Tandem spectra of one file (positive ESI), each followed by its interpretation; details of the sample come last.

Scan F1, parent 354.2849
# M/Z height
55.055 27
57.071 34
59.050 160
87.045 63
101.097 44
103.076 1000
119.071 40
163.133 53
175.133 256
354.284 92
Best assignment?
Ion C17H40NO6+, likely [M+NH4]+ of C17H36O6; structure open. Estimated probability 0.93. RT 0.2 min.
Fragment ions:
  59.050 C3H7O+
  87.045 C4H7O2+
  101.097 C6H13O+
  103.076 C5H11O2+
  119.071 C5H11O3+
  163.133 C8H19O3+
  175.133 C9H19O3+
  354.284 C17H40NO6+ (precursor)
Candidates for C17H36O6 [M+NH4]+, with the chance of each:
  CCCCOCCOCCOCOCCOCCOCCCC (0.24)
  something else (0.76)

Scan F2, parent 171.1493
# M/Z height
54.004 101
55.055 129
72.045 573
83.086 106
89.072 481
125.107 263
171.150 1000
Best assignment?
Ion C9H19N2O+, likely [M+H]+ of C9H18N2O; structure open. Estimated probability 0.87. RT 0.2 min.
Fragment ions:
  55.055 C4H7+
  72.045 C3H6NO+ loss of C6H13N
  83.086 C6H11+ loss of C3H8N2O
  89.072 C3H9N2O+ loss of C6H10
  125.107 C7H13N2+ loss of C2H6O
  171.150 C9H19N2O+ (precursor)
Candidates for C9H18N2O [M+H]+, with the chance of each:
  3-Cyclohexyl-1,1-dimethylurea, CN(C)C(=O)NC1CCCCC1 (0.14)
  something else (0.86)

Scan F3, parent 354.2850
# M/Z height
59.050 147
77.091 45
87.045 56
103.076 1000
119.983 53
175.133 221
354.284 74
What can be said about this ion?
Ion C17H40NO6+, likely [M+NH4]+ of C17H36O6; structure open. Likely class: Organooxygen compounds. Estimated probability 0.92. RT 1.5 min.
Fragment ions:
  59.050 C3H7O+
  87.045 C4H7O2+
  103.076 C5H11O2+
  175.133 C9H19O3+
  354.284 C17H40NO6+ (precursor)
Candidates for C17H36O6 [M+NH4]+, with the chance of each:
  CCCCOCCOCCOCOCCOCCOCCCC (0.24)
  something else (0.76)

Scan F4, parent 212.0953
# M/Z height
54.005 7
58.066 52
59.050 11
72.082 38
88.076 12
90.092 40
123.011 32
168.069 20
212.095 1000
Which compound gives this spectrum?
Composition C7H18NO4S+; not identified further. Likely class: Organic sulfonic acids and derivatives. Estimated probability 1.00. RT 1.6 min.
Fragment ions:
  58.066 C3H8N+
  59.050 C3H7O+
  72.082 C4H10N+
  88.076 C4H10NO+
  90.092 C4H12NO+
  123.011 C3H7O3S+ loss of C4H11NO
  168.069 C5H14NO3S+ loss of C2H4O
  212.095 C7H18NO4S+ (precursor)

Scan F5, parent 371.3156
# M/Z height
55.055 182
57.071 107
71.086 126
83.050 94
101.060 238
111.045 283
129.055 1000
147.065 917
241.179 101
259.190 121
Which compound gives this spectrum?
[M+H]+ of Di(2-ethylhexyl) adipate (C22H42O4); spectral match. CCCCC(CC)COC(=O)CCCCC(=O)OCC(CC)CCCC. RT 2.4 min.
Fragment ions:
  55.055 C4H7+
  57.071 C4H9+ (*CCCC)
  71.086 C5H11+
  101.060 C5H9O2+
  111.045 C6H7O2+
  129.055 C6H9O3+
  147.065 C6H11O4+
  241.179 C14H25O3+ (*C(=O)CCCCC(=O)OCC(CC)CCCC)
  259.190 C14H27O4+ (*OC(=O)CCCCC(=O)OCC(CC)CCCC)

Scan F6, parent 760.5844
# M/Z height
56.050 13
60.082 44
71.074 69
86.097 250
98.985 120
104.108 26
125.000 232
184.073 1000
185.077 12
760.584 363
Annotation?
[M+H]+ of PC 34:1, C42H82NO8P (rule-based lipid annotation). RT 2.4 min.
Fragment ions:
  60.082 C3H10N+
  86.097 C5H12N+
  98.985 H4O4P+
  125.000 C2H6O4P+
  184.073 C5H15NO4P+
  760.584 C42H83NO8P+ (precursor)

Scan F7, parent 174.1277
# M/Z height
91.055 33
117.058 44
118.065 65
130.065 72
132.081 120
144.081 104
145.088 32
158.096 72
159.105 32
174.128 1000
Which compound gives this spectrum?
Ion C12H16N+, likely [M+H]+ of C12H15N; structure open. Estimated probability 0.83. RT 2.4 min.
Fragment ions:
  91.055 C7H7+ loss of C5H9N
  117.058 C8H7N+•
  118.065 C8H8N+ loss of C4H8
  130.065 C9H8N+ loss of C3H8
  132.081 C9H10N+ loss of C3H6
  144.081 C10H10N+ loss of C2H6
  158.096 C11H12N+ loss of CH4
  159.105 C11H13N+•
  174.128 C12H16N+ (precursor)

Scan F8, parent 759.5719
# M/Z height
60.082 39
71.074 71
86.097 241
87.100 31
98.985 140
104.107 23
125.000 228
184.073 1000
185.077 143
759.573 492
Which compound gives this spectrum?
No confident match or formula. RT 2.4 min.

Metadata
Species: Homo sapiens
Acquired on: Thermo Q Exactive HF hybrid Orbitrap
Treatment: vehicle (PBS)
Material: cultured PDAC cells
This injection: chromatography: HILIC; WatersTM CSH-C18 (2.1 x100 mm, 1.7 μm)
Title: Targeting Pancreatic Cancer Metabolic Dependencies through Glutamine Antagonism (Lipidomics-human)
